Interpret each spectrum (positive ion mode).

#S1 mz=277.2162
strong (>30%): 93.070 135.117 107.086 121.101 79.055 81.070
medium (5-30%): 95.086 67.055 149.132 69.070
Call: [M+H-H2O]+ of FA 18:3;O, C18H30O3; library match, given at the level the spectrum supports. The places of the oxygens and of any double bond are not determined. Belongs to fatty acid. It comes off at 324 s.
Fragment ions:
m/z 67.055 C5H7+
m/z 69.070 C5H9+
m/z 79.055 C6H7+
m/z 81.070 C6H9+
m/z 93.070 C7H9+
m/z 95.086 C7H11+
m/z 107.086 C8H11+
m/z 149.132 C11H17+

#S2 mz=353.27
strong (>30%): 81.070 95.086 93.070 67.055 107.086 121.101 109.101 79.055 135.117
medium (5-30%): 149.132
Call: [M+H]+ of MG 18:3, C21H36O4; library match, given at the level the spectrum supports. Class: monoacylglycerol. It comes off at 330 s.
Fragment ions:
m/z 67.055 C5H7+
m/z 79.055 C6H7+
m/z 81.070 C6H9+
m/z 93.070 C7H9+
m/z 95.086 C7H11+
m/z 107.086 C8H11+
m/z 109.101 C8H13+
m/z 149.132 C11H17+

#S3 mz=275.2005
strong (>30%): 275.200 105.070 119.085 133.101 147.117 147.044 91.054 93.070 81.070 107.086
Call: [M+H-H2O]+ of FA 18:4;O, C18H28O3; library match, given at the level the spectrum supports. (fatty acid). It comes off at 208 s.
Fragment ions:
m/z 81.070 C6H9+
m/z 91.054 C7H7+
m/z 93.070 C7H9+
m/z 105.070 C8H9+
m/z 107.086 C8H11+
m/z 119.085 C9H11+
m/z 147.117 C11H15+
m/z 275.200 precursor

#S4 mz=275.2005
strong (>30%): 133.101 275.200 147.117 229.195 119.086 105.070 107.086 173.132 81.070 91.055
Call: Lipid FA 18:4;O (C18H28O3, [M+H-H2O]+), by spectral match. Belongs to fatty acid. It comes off at 287 s.
Fragment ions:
m/z 81.070 C6H9+
m/z 91.055 C7H7+
m/z 105.070 C8H9+
m/z 107.086 C8H11+
m/z 119.086 C9H11+
m/z 147.117 C11H15+
m/z 173.132 C13H17+
m/z 229.195 C17H25+ loss of CH2O2
m/z 275.200 precursor

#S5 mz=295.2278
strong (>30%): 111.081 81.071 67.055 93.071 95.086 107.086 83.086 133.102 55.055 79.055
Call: Formula only (level 4): C18H30O3, [M+H]+. It comes off at 296 s.
Fragment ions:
m/z 55.055 C4H7+
m/z 67.055 C5H7+
m/z 79.055 C6H7+
m/z 81.071 C6H9+
m/z 83.086 C6H11+
m/z 93.071 C7H9+
m/z 95.086 C7H11+
m/z 107.086 C8H11+
m/z 111.081 C7H11O+

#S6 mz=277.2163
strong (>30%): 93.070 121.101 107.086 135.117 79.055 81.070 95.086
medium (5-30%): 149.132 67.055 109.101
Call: C18H30O3, seen as [M+H-H2O]+: FA 18:3;O. Only the carbons, unsaturation and extra oxygens of the chain are known. (fatty acid). It comes off at 318 s.
Fragment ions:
m/z 67.055 C5H7+
m/z 79.055 C6H7+
m/z 81.070 C6H9+
m/z 93.070 C7H9+
m/z 95.086 C7H11+
m/z 107.086 C8H11+
m/z 109.101 C8H13+
m/z 149.132 C11H17+

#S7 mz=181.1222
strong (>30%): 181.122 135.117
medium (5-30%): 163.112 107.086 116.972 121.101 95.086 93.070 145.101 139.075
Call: Neutral formula C11H16O2 ([M+H]+); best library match Dihydroactinidiolide, SMILES CC1(C)CCCC2(C)OC(=O)C=C12. Class: Organoheterocyclic compounds / Benzofurans. It comes off at 231 s.
Fragment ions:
m/z 93.070 C7H9+ loss of C4H8O2
m/z 95.086 C7H11+ loss of C4H6O2
m/z 107.086 C8H11+ loss of C3H6O2
m/z 139.075 C8H11O2+ loss of C3H6
m/z 145.101 C11H13+ loss of 2 H2O
m/z 163.112 C11H15O+ loss of H2O
m/z 181.122 precursor

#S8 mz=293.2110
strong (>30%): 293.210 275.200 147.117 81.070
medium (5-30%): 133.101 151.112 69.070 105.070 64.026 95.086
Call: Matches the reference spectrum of FA 18:2;O3: C18H32O5, ion [M+H-2H2O]+. Only the carbons, unsaturation and extra oxygens of the chain are known. Compound class: fatty acid. It comes off at 309 s.
Fragment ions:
m/z 69.070 C5H9+
m/z 81.070 C6H9+
m/z 95.086 C7H11+
m/z 105.070 C8H9+
m/z 147.117 C11H15+
m/z 151.112 C10H15O+
m/z 275.200 C18H27O2+ loss of H2O
m/z 293.210 precursor

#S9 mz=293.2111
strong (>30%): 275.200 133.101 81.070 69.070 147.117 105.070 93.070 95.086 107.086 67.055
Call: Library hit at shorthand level: FA 18:2;O3 | C18H32O5 | [M+H-2H2O]+. Only the carbons, unsaturation and extra oxygens of the chain are known. Class: fatty acid. It comes off at 307 s.
Fragment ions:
m/z 67.055 C5H7+
m/z 69.070 C5H9+
m/z 81.070 C6H9+
m/z 93.070 C7H9+
m/z 95.086 C7H11+
m/z 105.070 C8H9+
m/z 107.086 C8H11+
m/z 147.117 C11H15+
m/z 275.200 C18H27O2+ loss of H2O

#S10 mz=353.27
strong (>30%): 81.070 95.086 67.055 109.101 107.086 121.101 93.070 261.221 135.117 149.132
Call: C21H36O4, seen as [M+H]+: MG 18:3. Double-bond position and branching are not determined. Compound class: monoacylglycerol. It comes off at 335 s.
Fragment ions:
m/z 67.055 C5H7+
m/z 81.070 C6H9+
m/z 93.070 C7H9+
m/z 95.086 C7H11+
m/z 107.086 C8H11+
m/z 109.101 C8H13+
m/z 149.132 C11H17+
m/z 261.221 C18H29O+ loss of C3H8O3

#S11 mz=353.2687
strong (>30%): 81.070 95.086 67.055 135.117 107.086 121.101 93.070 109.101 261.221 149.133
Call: [M+H]+ of MG 18:3, C21H36O4; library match, given at the level the spectrum supports. Double-bond position and branching are not determined. Class: monoacylglycerol. It comes off at 316 s.
Fragment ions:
m/z 67.055 C5H7+
m/z 81.070 C6H9+
m/z 93.070 C7H9+
m/z 95.086 C7H11+
m/z 107.086 C8H11+
m/z 109.101 C8H13+
m/z 149.133 C11H17+
m/z 261.221 C18H29O+ loss of C3H8O3

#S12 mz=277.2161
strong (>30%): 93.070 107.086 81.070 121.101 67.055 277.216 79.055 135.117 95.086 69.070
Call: FA 18:4, C18H28O2, [M+H]+ (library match). Double-bond position and branching are not determined. Class: fatty acid. It comes off at 302 s.
Fragment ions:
m/z 67.055 C5H7+
m/z 69.070 C5H9+
m/z 79.055 C6H7+
m/z 81.070 C6H9+
m/z 93.070 C7H9+
m/z 95.086 C7H11+
m/z 107.086 C8H11+
m/z 277.216 precursor

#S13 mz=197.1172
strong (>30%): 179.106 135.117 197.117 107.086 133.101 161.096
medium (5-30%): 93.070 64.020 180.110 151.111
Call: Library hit: Loliolide; C11H16O3; [M+H]+; CC1(C)CC(O)CC2(C)OC(=O)C=C12. A positional isomer or stereoisomer could give the same spectrum. Class: Benzofurans. It comes off at 141 s.
Fragment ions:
m/z 93.070 C7H9+
m/z 107.086 C8H11+ loss of C3H6O3
m/z 151.111 C10H15O+ loss of CH2O2
m/z 161.096 C11H13O+ loss of 2 H2O
m/z 179.106 C11H15O2+ loss of H2O
m/z 197.117 precursor

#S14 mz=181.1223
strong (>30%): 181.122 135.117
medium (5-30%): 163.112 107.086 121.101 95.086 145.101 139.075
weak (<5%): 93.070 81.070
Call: [M+H]+, C11H16O2, CC1(C)CCCC2(C)OC(=O)C=C12, Dihydroactinidiolide [level 2] Stereochemistry is not determined. (Organoheterocyclic compounds > Benzofurans). It comes off at 221 s.
Fragment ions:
m/z 81.070 C6H9+
m/z 93.070 C7H9+ loss of C4H8O2
m/z 95.086 C7H11+ loss of C4H6O2
m/z 107.086 C8H11+ loss of C3H6O2
m/z 139.075 C8H11O2+ loss of C3H6
m/z 145.101 C11H13+ loss of 2 H2O
m/z 163.112 C11H15O+ loss of H2O
m/z 181.122 precursor

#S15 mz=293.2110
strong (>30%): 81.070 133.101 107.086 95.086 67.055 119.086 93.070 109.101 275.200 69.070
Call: Lipid FA 18:2;O3 (C18H32O5, [M+H-2H2O]+), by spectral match. Only the carbons, unsaturation and extra oxygens of the chain are known. Class: fatty acid. It comes off at 283 s.
Fragment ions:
m/z 67.055 C5H7+
m/z 69.070 C5H9+
m/z 81.070 C6H9+
m/z 93.070 C7H9+
m/z 95.086 C7H11+
m/z 107.086 C8H11+
m/z 109.101 C8H13+
m/z 119.086 C9H11+

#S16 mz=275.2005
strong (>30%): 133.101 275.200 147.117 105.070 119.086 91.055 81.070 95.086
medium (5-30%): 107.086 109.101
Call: [M+H-H2O]+ of FA 18:4;O, C18H28O3; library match, given at the level the spectrum supports. (fatty acid). It comes off at 225 s.
Fragment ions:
m/z 81.070 C6H9+
m/z 91.055 C7H7+
m/z 95.086 C7H11+
m/z 105.070 C8H9+
m/z 107.086 C8H11+
m/z 109.101 C8H13+
m/z 119.086 C9H11+
m/z 147.117 C11H15+
m/z 275.200 precursor

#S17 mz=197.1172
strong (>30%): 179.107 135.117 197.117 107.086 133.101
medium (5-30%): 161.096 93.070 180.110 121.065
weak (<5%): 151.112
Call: Putatively Loliolide (C11H16O3, [M+H]+): CC1(C)CC(O)CC2(C)OC(=O)C=C12 No standard was run, so an isomer is possible. Class: Organoheterocyclic compounds / Benzofurans. It comes off at 137 s.
Fragment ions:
m/z 93.070 C7H9+
m/z 107.086 C8H11+ loss of C3H6O3
m/z 121.065 C8H9O+ loss of C3H8O2
m/z 151.112 C10H15O+ loss of CH2O2
m/z 161.096 C11H13O+ loss of 2 H2O
m/z 179.107 C11H15O2+ loss of H2O
m/z 197.117 precursor

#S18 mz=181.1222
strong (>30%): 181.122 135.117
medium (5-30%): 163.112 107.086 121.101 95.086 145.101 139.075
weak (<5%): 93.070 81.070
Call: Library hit: Dihydroactinidiolide; C11H16O2; [M+H]+; CC1(C)CCCC2(C)OC(=O)C=C12. Class: Organoheterocyclic compounds > Benzofurans. It comes off at 224 s.
Fragment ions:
m/z 81.070 C6H9+
m/z 93.070 C7H9+ loss of C4H8O2
m/z 95.086 C7H11+ loss of C4H6O2
m/z 107.086 C8H11+ loss of C3H6O2
m/z 139.075 C8H11O2+ loss of C3H6
m/z 145.101 C11H13+ loss of 2 H2O
m/z 163.112 C11H15O+ loss of H2O
m/z 181.122 precursor

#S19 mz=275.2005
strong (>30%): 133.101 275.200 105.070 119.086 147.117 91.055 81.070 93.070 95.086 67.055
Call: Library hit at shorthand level: FA 18:4;O | C18H28O3 | [M+H-H2O]+. The places of the oxygens and of any double bond are not determined. Compound class: fatty acid. It comes off at 254 s.
Fragment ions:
m/z 67.055 C5H7+
m/z 81.070 C6H9+
m/z 91.055 C7H7+
m/z 93.070 C7H9+
m/z 95.086 C7H11+
m/z 105.070 C8H9+
m/z 119.086 C9H11+
m/z 147.117 C11H15+
m/z 275.200 precursor

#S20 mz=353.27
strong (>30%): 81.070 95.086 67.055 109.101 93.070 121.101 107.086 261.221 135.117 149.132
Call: Lipid MG 18:3 (C21H36O4, [M+H]+), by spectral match. Compound class: monoacylglycerol. It comes off at 312 s.
Fragment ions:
m/z 67.055 C5H7+
m/z 81.070 C6H9+
m/z 93.070 C7H9+
m/z 95.086 C7H11+
m/z 107.086 C8H11+
m/z 109.101 C8H13+
m/z 149.132 C11H17+
m/z 261.221 C18H29O+ loss of C3H8O3

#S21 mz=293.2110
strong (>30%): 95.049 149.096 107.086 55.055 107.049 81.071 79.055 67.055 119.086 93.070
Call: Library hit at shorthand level: FA 18:3;O2 | C18H30O4 | [M+H-H2O]+. Class: fatty acid. It comes off at 266 s.
Fragment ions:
m/z 55.055 C4H7+
m/z 67.055 C5H7+
m/z 79.055 C6H7+
m/z 81.071 C6H9+
m/z 93.070 C7H9+
m/z 95.049 C6H7O+
m/z 107.049 C7H7O+
m/z 107.086 C8H11+
m/z 119.086 C9H11+
m/z 149.096 C10H13O+

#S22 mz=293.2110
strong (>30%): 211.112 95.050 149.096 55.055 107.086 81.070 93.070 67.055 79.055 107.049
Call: Precursor ion composition C18H29O3+; no structure assigned. It comes off at 266 s.
Fragment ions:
m/z 55.055 C4H7+
m/z 67.055 C5H7+
m/z 79.055 C6H7+
m/z 81.070 C6H9+
m/z 93.070 C7H9+
m/z 95.050 C6H7O+
m/z 107.049 C7H7O+
m/z 107.086 C8H11+
m/z 149.096 C10H13O+

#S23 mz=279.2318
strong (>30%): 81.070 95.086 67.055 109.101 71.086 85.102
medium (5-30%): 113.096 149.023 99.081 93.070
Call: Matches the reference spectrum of FA 18:2;O: C18H32O3, ion [M+H-H2O]+. (fatty acid). It comes off at 291 s.
Fragment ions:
m/z 67.055 C5H7+
m/z 71.086 C5H11+
m/z 81.070 C6H9+
m/z 85.102 C6H13+
m/z 93.070 C7H9+
m/z 95.086 C7H11+
m/z 99.081 C6H11O+
m/z 109.101 C8H13+
m/z 113.096 C7H13O+

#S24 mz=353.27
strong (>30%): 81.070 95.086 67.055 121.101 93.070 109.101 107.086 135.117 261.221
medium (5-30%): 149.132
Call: MG 18:3, C21H36O4, [M+H]+ (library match). Double-bond position and branching are not determined. (monoacylglycerol). It comes off at 304 s.
Fragment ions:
m/z 67.055 C5H7+
m/z 81.070 C6H9+
m/z 93.070 C7H9+
m/z 95.086 C7H11+
m/z 107.086 C8H11+
m/z 109.101 C8H13+
m/z 149.132 C11H17+
m/z 261.221 C18H29O+ loss of C3H8O3

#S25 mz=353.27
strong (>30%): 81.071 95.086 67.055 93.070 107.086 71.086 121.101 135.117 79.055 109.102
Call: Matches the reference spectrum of MG 18:3: C21H36O4, ion [M+H]+. The chain is known only by its carbons and double bonds. Class: monoacylglycerol. It comes off at 327 s.
Fragment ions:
m/z 67.055 C5H7+
m/z 79.055 C6H7+
m/z 81.071 C6H9+
m/z 93.070 C7H9+
m/z 95.086 C7H11+
m/z 107.086 C8H11+
m/z 109.102 C8H13+

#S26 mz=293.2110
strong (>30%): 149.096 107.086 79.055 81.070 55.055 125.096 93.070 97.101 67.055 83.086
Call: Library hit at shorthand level: FA 18:3;O2 | C18H30O4 | [M+H-H2O]+. Belongs to fatty acid. It comes off at 333 s.
Fragment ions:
m/z 55.055 C4H7+
m/z 67.055 C5H7+
m/z 79.055 C6H7+
m/z 81.070 C6H9+
m/z 83.086 C6H11+
m/z 93.070 C7H9+
m/z 97.101 C7H13+
m/z 107.086 C8H11+
m/z 125.096 C8H13O+
m/z 149.096 C10H13O+

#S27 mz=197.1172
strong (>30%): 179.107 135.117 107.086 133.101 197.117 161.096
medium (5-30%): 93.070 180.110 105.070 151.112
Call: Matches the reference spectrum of Loliolide. Formula C11H16O3, ion [M+H]+, structure CC1(C)CC(O)CC2(C)OC(=O)C=C12. Class: Organoheterocyclic compounds / Benzofurans. It comes off at 124 s.
Fragment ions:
m/z 93.070 C7H9+
m/z 105.070 C8H9+ loss of C3H8O3
m/z 107.086 C8H11+ loss of C3H6O3
m/z 151.112 C10H15O+ loss of CH2O2
m/z 161.096 C11H13O+ loss of 2 H2O
m/z 179.107 C11H15O2+ loss of H2O
m/z 197.117 precursor

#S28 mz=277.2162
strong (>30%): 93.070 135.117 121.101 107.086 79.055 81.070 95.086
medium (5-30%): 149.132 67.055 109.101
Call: FA 18:3;O, C18H30O3, [M+H-H2O]+ (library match). Only the carbons, unsaturation and extra oxygens of the chain are known. Compound class: fatty acid. It comes off at 321 s.
Fragment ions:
m/z 67.055 C5H7+
m/z 79.055 C6H7+
m/z 81.070 C6H9+
m/z 93.070 C7H9+
m/z 95.086 C7H11+
m/z 107.086 C8H11+
m/z 109.101 C8H13+
m/z 149.132 C11H17+

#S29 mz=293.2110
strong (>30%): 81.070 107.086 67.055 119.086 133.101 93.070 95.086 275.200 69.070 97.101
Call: C18H30O4, seen as [M+H-H2O]+: FA 18:3;O2. Compound class: fatty acid. It comes off at 200 s.
Fragment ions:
m/z 67.055 C5H7+
m/z 69.070 C5H9+
m/z 81.070 C6H9+
m/z 93.070 C7H9+
m/z 95.086 C7H11+
m/z 97.101 C7H13+
m/z 107.086 C8H11+
m/z 119.086 C9H11+
m/z 275.200 C18H27O2+ loss of H2O

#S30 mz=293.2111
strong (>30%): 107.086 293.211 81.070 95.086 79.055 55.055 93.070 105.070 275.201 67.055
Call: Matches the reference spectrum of FA 18:3;O2: C18H30O4, ion [M+H-H2O]+. Only the carbons, unsaturation and extra oxygens of the chain are known. Belongs to fatty acid. It comes off at 326 s.
Fragment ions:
m/z 55.055 C4H7+
m/z 67.055 C5H7+
m/z 79.055 C6H7+
m/z 81.070 C6H9+
m/z 93.070 C7H9+
m/z 95.086 C7H11+
m/z 105.070 C8H9+
m/z 107.086 C8H11+
m/z 275.201 C18H27O2+ loss of H2O
m/z 293.211 precursor

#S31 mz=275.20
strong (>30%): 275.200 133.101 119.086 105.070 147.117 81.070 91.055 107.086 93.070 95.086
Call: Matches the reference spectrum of FA 18:4;O: C18H28O3, ion [M+H-H2O]+. (fatty acid). It comes off at 250 s.
Fragment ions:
m/z 81.070 C6H9+
m/z 91.055 C7H7+
m/z 93.070 C7H9+
m/z 95.086 C7H11+
m/z 105.070 C8H9+
m/z 107.086 C8H11+
m/z 119.086 C9H11+
m/z 147.117 C11H15+
m/z 275.200 precursor

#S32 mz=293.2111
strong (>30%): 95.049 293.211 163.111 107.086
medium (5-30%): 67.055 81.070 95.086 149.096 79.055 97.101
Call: C18H30O4, seen as [M+H-H2O]+: FA 18:3;O2. Class: fatty acid. It comes off at 231 s.
Fragment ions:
m/z 67.055 C5H7+
m/z 79.055 C6H7+
m/z 81.070 C6H9+
m/z 95.049 C6H7O+
m/z 95.086 C7H11+
m/z 97.101 C7H13+
m/z 107.086 C8H11+
m/z 149.096 C10H13O+
m/z 163.111 C11H15O+
m/z 293.211 precursor

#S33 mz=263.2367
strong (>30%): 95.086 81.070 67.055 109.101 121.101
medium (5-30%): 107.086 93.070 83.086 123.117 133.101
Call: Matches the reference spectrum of FA 18:2: C18H32O2, ion [M+H-H2O]+. Compound class: fatty acid. It comes off at 329 s.
Fragment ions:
m/z 67.055 C5H7+
m/z 81.070 C6H9+
m/z 83.086 C6H11+
m/z 93.070 C7H9+
m/z 95.086 C7H11+
m/z 107.086 C8H11+
m/z 109.101 C8H13+
m/z 123.117 C9H15+

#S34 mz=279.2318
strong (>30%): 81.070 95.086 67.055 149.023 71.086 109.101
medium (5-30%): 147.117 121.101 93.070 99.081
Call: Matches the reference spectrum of FA 18:2;O: C18H32O3, ion [M+H-H2O]+. Only the carbons, unsaturation and extra oxygens of the chain are known. Class: fatty acid. It comes off at 282 s.
Fragment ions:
m/z 67.055 C5H7+
m/z 71.086 C5H11+
m/z 81.070 C6H9+
m/z 93.070 C7H9+
m/z 95.086 C7H11+
m/z 99.081 C6H11O+
m/z 109.101 C8H13+
m/z 147.117 C11H15+

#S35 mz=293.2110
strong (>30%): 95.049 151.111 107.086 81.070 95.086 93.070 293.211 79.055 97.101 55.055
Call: FA 18:3;O2, C18H30O4, [M+H-H2O]+ (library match). Compound class: fatty acid. It comes off at 276 s.
Fragment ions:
m/z 55.055 C4H7+
m/z 79.055 C6H7+
m/z 81.070 C6H9+
m/z 93.070 C7H9+
m/z 95.049 C6H7O+
m/z 95.086 C7H11+
m/z 97.101 C7H13+
m/z 107.086 C8H11+
m/z 293.211 precursor

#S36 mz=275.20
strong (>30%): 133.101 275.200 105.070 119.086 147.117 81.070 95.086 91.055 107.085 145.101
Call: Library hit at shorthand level: FA 18:4;O | C18H28O3 | [M+H-H2O]+. Compound class: fatty acid. It comes off at 216 s.
Fragment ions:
m/z 81.070 C6H9+
m/z 91.055 C7H7+
m/z 95.086 C7H11+
m/z 105.070 C8H9+
m/z 107.085 C8H11+
m/z 119.086 C9H11+
m/z 145.101 C11H13+
m/z 147.117 C11H15+
m/z 275.200 precursor

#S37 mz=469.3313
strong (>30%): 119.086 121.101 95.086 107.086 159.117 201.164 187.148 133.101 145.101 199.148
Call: Level 3: C30H44O4 | [M+H]+ | CC1(C(=O)O)CCC2(C)CCC3(C)C(=C2C1)CC(=O)C1C2(C)CCC(=O)C(C)(C)C2CCC13C or isomer. It comes off at 234 s.
Fragment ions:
m/z 95.086 C7H11+
m/z 107.086 C8H11+
m/z 119.086 C9H11+
m/z 145.101 C11H13+
m/z 159.117 C12H15+
m/z 187.148 C14H19+
m/z 199.148 C15H19+

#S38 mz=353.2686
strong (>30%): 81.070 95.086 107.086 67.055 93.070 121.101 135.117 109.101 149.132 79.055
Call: MG 18:3, C21H36O4, [M+H]+ (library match). The chain is known only by its carbons and double bonds. (monoacylglycerol). It comes off at 319 s.
Fragment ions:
m/z 67.055 C5H7+
m/z 79.055 C6H7+
m/z 81.070 C6H9+
m/z 93.070 C7H9+
m/z 95.086 C7H11+
m/z 107.086 C8H11+
m/z 109.101 C8H13+
m/z 149.132 C11H17+

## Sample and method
Sample origin: Euphorbiaceae
MS platform: Q-Exactive Plus
Preparation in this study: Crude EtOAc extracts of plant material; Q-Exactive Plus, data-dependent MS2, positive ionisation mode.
Extract: ethyl acetate
Setting: New Caledonia
Material: plant crude extract
Method: Q-Exactive Plus, ddMS2, positive mode
Project: New Caledonian Euphorbiaceae part1
Keywords: euphorbiaceae, new-caledonia
